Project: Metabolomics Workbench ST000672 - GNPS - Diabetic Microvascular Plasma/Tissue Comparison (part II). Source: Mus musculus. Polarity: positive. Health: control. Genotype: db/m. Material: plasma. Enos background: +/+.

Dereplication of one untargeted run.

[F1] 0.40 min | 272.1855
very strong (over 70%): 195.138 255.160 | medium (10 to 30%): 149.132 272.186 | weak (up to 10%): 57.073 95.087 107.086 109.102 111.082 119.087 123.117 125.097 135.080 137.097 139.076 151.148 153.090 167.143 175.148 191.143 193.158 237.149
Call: Composition C14H26NO4+; not identified further.
Peaks:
- 109.102 C8H13+
- 135.080 C9H11O+
- 137.097 C9H13O+
- 139.076 C8H11O2+
- 149.132 C11H17+
- 151.148 C11H19+
- 167.143 C11H19O+
- 191.143 C13H19O+ (loss of CH7NO3)
- 195.138 C12H19O2+ (loss of C2H7NO2)
- 237.149 C14H21O3+ (loss of H2O + NH3)
- 255.160 C14H23O4+ (loss of NH3)
- 272.186 C14H26NO4+ precursor

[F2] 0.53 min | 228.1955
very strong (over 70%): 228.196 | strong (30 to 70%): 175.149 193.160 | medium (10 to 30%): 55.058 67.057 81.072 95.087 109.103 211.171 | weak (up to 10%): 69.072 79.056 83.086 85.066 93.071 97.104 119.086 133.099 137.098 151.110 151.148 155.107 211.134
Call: Composition C13H26NO2+; not identified further. Class: Fatty Acyls.
Peaks:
- 83.086 C6H11+
- 93.071 C7H9+
- 95.087 C7H11+
- 109.103 C8H13+
- 119.086 C9H11+
- 151.148 C11H19+ (loss of C2H7NO2)
- 155.107 C9H15O2+ (loss of C4H11N)
- 175.149 C13H19+ (loss of 2 H2O + NH3)
- 193.160 C13H21O+ (loss of H2O + NH3)
- 211.171 C13H23O2+ (loss of NH3)
- 228.196 C13H26NO2+ precursor

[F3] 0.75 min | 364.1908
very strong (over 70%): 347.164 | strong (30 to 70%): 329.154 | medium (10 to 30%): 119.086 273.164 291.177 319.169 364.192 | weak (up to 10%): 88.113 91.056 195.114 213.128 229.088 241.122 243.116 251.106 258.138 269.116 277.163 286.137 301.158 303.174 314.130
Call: Composition C23H26NO3+; not identified further.
Peaks:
- 119.086 C9H11+
- 213.128 C15H17O+
- 251.106 C17H15O2+
- 269.116 C17H17O3+ (loss of C6H9N)
- 273.164 C21H21+ (loss of C2H5NO3)
- 291.177 C21H23O+ (loss of C2H3NO2)
- 301.158 C22H21O+ (loss of CH5NO2)
- 319.169 C22H23O2+ (loss of CH3NO)
- 329.154 C23H21O2+ (loss of H2O + NH3)
- 347.164 C23H23O3+ (loss of NH3)
- 364.192 C23H26NO3+ precursor

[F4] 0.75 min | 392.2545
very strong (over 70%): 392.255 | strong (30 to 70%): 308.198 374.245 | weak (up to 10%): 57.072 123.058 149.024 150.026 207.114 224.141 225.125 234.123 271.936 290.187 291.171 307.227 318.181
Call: Composition C21H34N3O4+; not identified further. Class: Benzene and substituted derivatives.
Peaks:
- 207.114 C11H15N2O2+
- 224.141 C11H18N3O2+
- 290.187 C16H24N3O2+
- 308.198 C16H26N3O3+ (loss of C5H8O)
- 374.245 C21H32N3O3+ (loss of H2O)
- 392.255 C21H34N3O4+ precursor

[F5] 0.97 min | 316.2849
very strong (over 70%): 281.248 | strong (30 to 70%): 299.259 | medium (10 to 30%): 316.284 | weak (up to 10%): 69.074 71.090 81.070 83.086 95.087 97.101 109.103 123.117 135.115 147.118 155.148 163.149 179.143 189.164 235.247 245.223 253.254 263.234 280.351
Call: Composition C18H38NO3+; not identified further.
Peaks:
- 95.087 C7H11+
- 281.248 C18H33O2+ (loss of H2O + NH3)
- 299.259 C18H35O3+ (loss of NH3)
- 316.284 C18H38NO3+ precursor

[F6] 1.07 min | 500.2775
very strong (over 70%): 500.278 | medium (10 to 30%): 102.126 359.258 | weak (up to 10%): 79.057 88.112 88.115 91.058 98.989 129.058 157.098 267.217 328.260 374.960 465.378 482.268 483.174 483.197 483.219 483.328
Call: [M+H]+ of LPE 20:5, C25H42NO7P (rule-based lipid annotation). The chain is known only by its carbons and double bonds.
Peaks:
- 88.112 C5H14N+
- 359.258 C23H35O3+
- 482.268 C25H41NO6P+ (loss of H2O)
- 500.278 C25H43NO7P+ precursor

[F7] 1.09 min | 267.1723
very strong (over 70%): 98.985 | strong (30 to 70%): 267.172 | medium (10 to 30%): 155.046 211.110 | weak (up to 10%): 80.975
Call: [M+H]+ of C12H27O4P: Tributyl phosphate, CCCCOP(=O)(OCCCC)OCCCC. Class: Organic phosphoric acids and derivatives.
Structure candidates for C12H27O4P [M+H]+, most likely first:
- Tributyl phosphate, CCCCOP(=O)(OCCCC)OCCCC (0.92)
- something else (0.08)
Peaks:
- 80.975 H2O3P+
- 98.985 H4O4P+
- 155.046 C4H12O4P+
- 211.110 C8H20O4P+ (*OP(=O)(OCCCC)OCCCC)
- 267.172 C12H28O4P+ precursor

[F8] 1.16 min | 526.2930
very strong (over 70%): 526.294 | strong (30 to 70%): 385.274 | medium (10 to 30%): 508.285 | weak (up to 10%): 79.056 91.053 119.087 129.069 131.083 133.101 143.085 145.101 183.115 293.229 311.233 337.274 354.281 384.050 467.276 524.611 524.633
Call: LPE 22:6, C27H44NO7P, [M+H]+; lysophosphatidylethanolamine by its class-specific fragments. Double-bond position and branching are not determined.
Peaks:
- 508.285 C27H43NO6P+ (loss of H2O)
- 526.294 C27H45NO7P+ precursor

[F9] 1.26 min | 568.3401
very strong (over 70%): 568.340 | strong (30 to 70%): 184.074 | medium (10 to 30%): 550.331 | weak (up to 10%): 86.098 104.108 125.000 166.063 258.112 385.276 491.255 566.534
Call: Fragments are those of a lysophosphatidylcholine. Mass fits LPC 22:6, C30H50NO7P, as [M+H]+. The chain is known only by its carbons and double bonds.
Peaks:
- 86.098 C5H12N+
- 104.108 C5H14NO+
- 125.000 C2H6O4P+
- 184.074 C5H15NO4P+
- 550.331 C30H49NO6P+ (loss of H2O)
- 568.340 C30H51NO7P+ precursor

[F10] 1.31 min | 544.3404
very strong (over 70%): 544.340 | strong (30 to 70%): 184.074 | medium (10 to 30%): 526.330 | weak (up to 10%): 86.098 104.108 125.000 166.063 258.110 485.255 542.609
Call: Level 3: LPC 20:4 | C28H50NO7P | [M+H]+. The chain is known only by its carbons and double bonds.
Peaks:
- 104.108 C5H14NO+
- 125.000 C2H6O4P+
- 184.074 C5H15NO4P+
- 526.330 C28H49NO6P+ (loss of H2O)
- 544.340 C28H51NO7P+ precursor

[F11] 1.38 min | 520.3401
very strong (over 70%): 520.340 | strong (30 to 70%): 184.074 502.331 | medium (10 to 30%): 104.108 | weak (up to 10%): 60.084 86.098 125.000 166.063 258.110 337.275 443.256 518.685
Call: lysophosphatidylcholine; LPC 18:2; C26H50NO7P; [M+H]+.
Peaks:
- 104.108 C5H14NO+
- 125.000 C2H6O4P+
- 184.074 C5H15NO4P+
- 258.110 C8H21NO6P+
- 337.275 C21H37O3+
- 443.256 C23H40O6P+ (loss of C3H11NO)
- 502.331 C26H49NO6P+ (loss of H2O)
- 520.340 C26H51NO7P+ precursor

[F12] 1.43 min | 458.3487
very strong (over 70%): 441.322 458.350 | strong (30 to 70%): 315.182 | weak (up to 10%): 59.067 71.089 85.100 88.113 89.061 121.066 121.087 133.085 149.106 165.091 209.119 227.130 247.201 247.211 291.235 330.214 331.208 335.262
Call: C25H48NO6+; most likely C25H44O6 as [M+NH4]+. No structure assigned. Class: Benzene and substituted derivatives.
Structure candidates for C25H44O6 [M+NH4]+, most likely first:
- CCCCCCC(C)(C)c1ccc(OCCOCCOCCOCCOCCO)cc1 (0.50)
- CCCCCCCCCc1ccc(OCCOCCOCCOCCOCCO)cc1 (0.06)
- CCC(C)CCC(CC)c1ccc(OCCOCCOCCOCCOCCO)cc1 (0.04)
- CCCCCC(C)(CC)c1ccc(OCCOCCOCCOCCOCCO)cc1 (0.04)
- something else (0.36)
Peaks:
- 121.066 C8H9O+
- 165.091 C10H13O2+
- 209.119 C12H17O3+
- 315.182 C16H27O6+
- 441.322 C25H45O6+ (loss of NH3)
- 458.350 C25H48NO6+ precursor

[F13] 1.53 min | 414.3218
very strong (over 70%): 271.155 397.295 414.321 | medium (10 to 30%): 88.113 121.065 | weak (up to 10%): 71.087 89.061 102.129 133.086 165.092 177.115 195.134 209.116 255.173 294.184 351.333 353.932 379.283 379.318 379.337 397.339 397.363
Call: Composition C23H44NO5+; not identified further.
Peaks:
- 121.065 C8H9O+
- 165.092 C10H13O2+
- 271.155 C14H23O5+
- 397.295 C23H41O5+ (loss of NH3)
- 414.321 C23H44NO5+ precursor

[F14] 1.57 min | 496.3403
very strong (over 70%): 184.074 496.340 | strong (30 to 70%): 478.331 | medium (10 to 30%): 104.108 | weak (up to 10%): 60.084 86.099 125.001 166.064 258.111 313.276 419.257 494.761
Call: Fragments are those of a lysophosphatidylcholine. Mass fits LPC 16:0, C24H50NO7P, as [M+H]+. The spectrum gives chain length, not branching or attachment site.
Peaks:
- 104.108 C5H14NO+
- 125.001 C2H6O4P+
- 184.074 C5H15NO4P+
- 258.111 C8H21NO6P+
- 313.276 C19H37O3+
- 419.257 C21H40O6P+ (loss of C3H11NO)
- 478.331 C24H49NO6P+ (loss of H2O)
- 496.340 C24H51NO7P+ precursor

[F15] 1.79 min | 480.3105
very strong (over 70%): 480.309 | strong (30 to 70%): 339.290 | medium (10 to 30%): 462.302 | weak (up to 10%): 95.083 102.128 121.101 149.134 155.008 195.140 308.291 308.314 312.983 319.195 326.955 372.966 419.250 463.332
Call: LPE 18:1, C23H46NO7P, [M+H]+; lysophosphatidylethanolamine by its class-specific fragments.
Peaks:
- 339.290 C21H39O3+
- 462.302 C23H45NO6P+ (loss of H2O)
- 480.309 C23H47NO7P+ precursor

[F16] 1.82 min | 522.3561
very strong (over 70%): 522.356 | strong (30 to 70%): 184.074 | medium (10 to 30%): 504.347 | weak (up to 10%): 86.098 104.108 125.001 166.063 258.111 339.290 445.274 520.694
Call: Lipid: LPC 18:1 (C26H52NO7P, [M+H]+).
Peaks:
- 86.098 C5H12N+
- 104.108 C5H14NO+
- 125.001 C2H6O4P+
- 184.074 C5H15NO4P+
- 339.290 C21H39O3+
- 504.347 C26H51NO6P+ (loss of H2O)
- 522.356 C26H53NO7P+ precursor

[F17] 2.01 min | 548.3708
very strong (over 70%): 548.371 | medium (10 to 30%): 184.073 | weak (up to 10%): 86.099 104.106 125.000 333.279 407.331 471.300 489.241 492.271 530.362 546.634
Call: LPC 20:2, C28H54NO7P, [M+H]+; lysophosphatidylcholine by its class-specific fragments.
Peaks:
- 104.106 C5H14NO+
- 125.000 C2H6O4P+
- 184.073 C5H15NO4P+
- 333.279 C22H37O2+
- 407.331 C22H48O4P+
- 530.362 C28H53NO6P+ (loss of H2O)
- 548.371 C28H55NO7P+ precursor

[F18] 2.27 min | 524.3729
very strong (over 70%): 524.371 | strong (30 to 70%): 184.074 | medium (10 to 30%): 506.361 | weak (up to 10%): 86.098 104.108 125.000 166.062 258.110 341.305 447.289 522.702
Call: LPC 18:0, C26H54NO7P, [M+H]+; lysophosphatidylcholine by its class-specific fragments. The spectrum gives chain length, not branching or attachment site.
Peaks:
- 104.108 C5H14NO+
- 125.000 C2H6O4P+
- 184.074 C5H15NO4P+
- 506.361 C26H53NO6P+ (loss of H2O)
- 524.371 C26H55NO7P+ precursor

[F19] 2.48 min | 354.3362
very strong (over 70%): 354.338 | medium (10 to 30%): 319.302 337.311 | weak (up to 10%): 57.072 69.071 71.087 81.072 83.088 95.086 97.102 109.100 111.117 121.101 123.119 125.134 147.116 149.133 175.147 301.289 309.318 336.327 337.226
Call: Composition C22H44NO2+; not identified further.
Peaks:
- 69.071 C5H9+
- 71.087 C5H11+
- 95.086 C7H11+
- 97.102 C7H13+
- 109.100 C8H13+
- 111.117 C8H15+
- 121.101 C9H13+
- 125.134 C9H17+
- 147.116 C11H15+
- 149.133 C11H17+
- 301.289 C22H37+ (loss of 2 H2O + NH3)
- 309.318 C21H41O+ (loss of CH3NO)
- 319.302 C22H39O+ (loss of H2O + NH3)
- 336.327 C22H42NO+ (loss of H2O)
- 337.311 C22H41O2+ (loss of NH3)
- 354.338 C22H44NO2+ precursor

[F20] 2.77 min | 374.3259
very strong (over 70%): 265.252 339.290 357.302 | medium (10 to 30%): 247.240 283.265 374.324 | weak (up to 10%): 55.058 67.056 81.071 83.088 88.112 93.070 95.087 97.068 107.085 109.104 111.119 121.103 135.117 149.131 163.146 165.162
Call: Lipid MG 18:1 (C21H40O4, [M+NH4]+); chains and positions are not fixed.
Peaks:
- 135.117 C10H15+
- 265.252 C18H33O+
- 283.265 C18H35O2+ (loss of C3H9NO2)
- 339.290 C21H39O3+ (loss of H2O + NH3)
- 357.302 C21H41O4+ (loss of NH3)
- 374.324 C21H44NO4+ precursor

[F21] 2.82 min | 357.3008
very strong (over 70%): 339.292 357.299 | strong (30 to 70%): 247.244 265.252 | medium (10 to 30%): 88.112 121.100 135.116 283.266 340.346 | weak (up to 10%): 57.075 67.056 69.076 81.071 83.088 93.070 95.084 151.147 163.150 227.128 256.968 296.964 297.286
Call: C21H41O4+; most likely C21H40O4 as [M+H]+. No structure assigned. Class: Glycerolipids.
Peaks:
- 81.071 C6H9+
- 93.070 C7H9+
- 135.116 C10H15+
- 163.150 C12H19+
- 247.244 C18H31+
- 265.252 C18H33O+ (loss of C3H8O3)
- 283.266 C18H35O2+ (loss of C3H6O2)
- 339.292 C21H39O3+ (loss of H2O)
- 357.299 C21H41O4+ precursor

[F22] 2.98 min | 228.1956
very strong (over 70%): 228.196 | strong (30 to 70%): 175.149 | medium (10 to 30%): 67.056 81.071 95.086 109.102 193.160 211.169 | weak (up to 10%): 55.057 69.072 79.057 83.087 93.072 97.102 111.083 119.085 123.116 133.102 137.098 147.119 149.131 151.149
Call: Composition C13H26NO2+; not identified further. Class: Fatty Acyls.
Peaks:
- 81.071 C6H9+
- 83.087 C6H11+
- 95.086 C7H11+
- 97.102 C7H13+
- 109.102 C8H13+
- 119.085 C9H11+
- 123.116 C9H15+
- 133.102 C10H13+ (loss of C3H13NO2)
- 151.149 C11H19+ (loss of C2H7NO2)
- 175.149 C13H19+ (loss of 2 H2O + NH3)
- 193.160 C13H21O+ (loss of H2O + NH3)
- 211.169 C13H23O2+ (loss of NH3)
- 228.196 C13H26NO2+ precursor

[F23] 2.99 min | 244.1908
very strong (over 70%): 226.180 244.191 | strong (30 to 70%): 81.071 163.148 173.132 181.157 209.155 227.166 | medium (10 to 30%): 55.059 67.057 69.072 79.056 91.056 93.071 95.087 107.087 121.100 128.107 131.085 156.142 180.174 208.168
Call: C13H26NO3+; most likely C13H25NO3 as [M+H]+. No structure assigned.
Structure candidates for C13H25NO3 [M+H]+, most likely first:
- 13-amino-13-oxotridecanoic acid, NC(=O)CCCCCCCCCCCC(=O)O (in silico) (0.19)
- 13-amino-8-oxotridecanoic acid, NCCCCCC(=O)CCCCCCC(=O)O (0.03)
- something else (0.78)
Peaks:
- 81.071 C6H9+
- 91.056 C7H7+
- 93.071 C7H9+
- 95.087 C7H11+
- 107.087 C8H11+
- 128.107 C7H14NO+
- 131.085 C10H11+
- 163.148 C12H19+ (loss of CH7NO3)
- 209.155 C13H21O2+ (loss of H2O + NH3)
- 226.180 C13H24NO2+ (loss of H2O)
- 227.166 C13H23O3+ (loss of NH3)
- 244.191 C13H26NO3+ precursor

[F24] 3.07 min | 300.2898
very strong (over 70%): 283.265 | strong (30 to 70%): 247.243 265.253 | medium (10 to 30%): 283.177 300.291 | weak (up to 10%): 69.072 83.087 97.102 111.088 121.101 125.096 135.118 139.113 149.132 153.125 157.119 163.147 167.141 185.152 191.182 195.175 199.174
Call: Composition C18H38NO2+; not identified further.
Peaks:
- 83.087 C6H11+
- 97.102 C7H13+
- 121.101 C9H13+
- 125.096 C8H13O+
- 135.118 C10H15+
- 149.132 C11H17+
- 247.243 C18H31+ (loss of 2 H2O + NH3)
- 265.253 C18H33O+ (loss of H2O + NH3)
- 283.265 C18H35O2+ (loss of NH3)
- 300.291 C18H38NO2+ precursor

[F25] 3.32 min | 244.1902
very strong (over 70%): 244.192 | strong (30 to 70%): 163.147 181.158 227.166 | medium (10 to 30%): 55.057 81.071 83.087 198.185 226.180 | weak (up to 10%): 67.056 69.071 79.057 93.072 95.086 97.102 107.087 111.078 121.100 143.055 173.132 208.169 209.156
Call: Composition C13H26NO3+; not identified further. Class: Fatty Acyls.
Structure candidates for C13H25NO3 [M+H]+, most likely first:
- 13-amino-13-oxotridecanoic acid, NC(=O)CCCCCCCCCCCC(=O)O (in silico) (0.11)
- something else (0.89)
Peaks:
- 69.071 C5H9+
- 81.071 C6H9+
- 83.087 C6H11+
- 95.086 C7H11+
- 97.102 C7H13+
- 107.087 C8H11+
- 181.158 C12H21O+ (loss of CH5NO2)
- 198.185 C12H24NO+ (loss of CH2O2)
- 208.169 C13H22NO+ (loss of 2 H2O)
- 209.156 C13H21O2+ (loss of H2O + NH3)
- 226.180 C13H24NO2+ (loss of H2O)
- 227.166 C13H23O3+ (loss of NH3)
- 244.192 C13H26NO3+ precursor
